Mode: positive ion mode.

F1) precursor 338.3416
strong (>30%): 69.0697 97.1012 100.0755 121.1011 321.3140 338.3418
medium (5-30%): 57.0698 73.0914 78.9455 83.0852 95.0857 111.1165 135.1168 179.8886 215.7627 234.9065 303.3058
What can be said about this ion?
[M+H]+ of FA 22:1 amide, C22H43NO. Observed at 393 s. CE 30.
Peaks: 338.3418 precursor; 321.3140 C22H41O+ (NH3 lost); 135.1168 C10H15+; 121.1011 C9H13+; 111.1165 C8H15+; 100.0755 C5H10NO+; 97.1012 C7H13+; 95.0857 C7H11+; 83.0852 C6H11+; 69.0697 C5H9+; 57.0698 C4H9+

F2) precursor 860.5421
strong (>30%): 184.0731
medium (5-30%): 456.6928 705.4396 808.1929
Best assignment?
Ion formula C46H80NNaO10P+; adduct and structure open. Likely class: Glycerophospholipids. This ion alone may not settle the call. Observed at 394 s. CE 30.

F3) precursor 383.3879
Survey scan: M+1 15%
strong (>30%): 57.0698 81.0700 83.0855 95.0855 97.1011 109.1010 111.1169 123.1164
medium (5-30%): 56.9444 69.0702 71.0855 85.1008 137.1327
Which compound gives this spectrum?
C25H51O2+; most likely C25H50O2 as [M+H]+. No structure assigned. Observed at 395 s. CE 30.
Peaks: 137.1327 C10H17+; 123.1164 C9H15+; 111.1169 C8H15+; 109.1010 C8H13+; 97.1011 C7H13+; 95.0855 C7H11+; 85.1008 C6H13+; 83.0855 C6H11+; 81.0700 C6H9+; 71.0855 C5H11+; 69.0702 C5H9+; 57.0698 C4H9+

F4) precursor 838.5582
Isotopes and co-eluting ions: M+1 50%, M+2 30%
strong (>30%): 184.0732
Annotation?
Ion formula C46H81NO10P+; adduct and structure open. Likely class: Glycerophospholipids. Observed at 396 s. CE 30.
Peaks: 184.0732 C5H15NO4P+

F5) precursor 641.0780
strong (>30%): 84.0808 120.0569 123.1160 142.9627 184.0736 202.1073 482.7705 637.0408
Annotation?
Level 4: C23H27FN4O10S2 | [M+K]+. Observed at 397 s. CE 30.
Peaks: 202.1073 C9H16NO4+; 184.0736 C7H15KNO2+; 123.1160 C9H15+; 120.0569 C3H7FN3O+; 84.0808 C5H10N+

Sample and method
Organism: Caenorhabditis elegans
Mass spectrometer: Thermo Orbitrap ID-X Tribrid
Medium: NGM plates with OP50, 51 mM NaCl
Genotype: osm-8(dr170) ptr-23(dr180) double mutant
Method: positive mode lipidomics, C18
Time: day 1 adult
Material: whole worms (day 1 adults)
Sample: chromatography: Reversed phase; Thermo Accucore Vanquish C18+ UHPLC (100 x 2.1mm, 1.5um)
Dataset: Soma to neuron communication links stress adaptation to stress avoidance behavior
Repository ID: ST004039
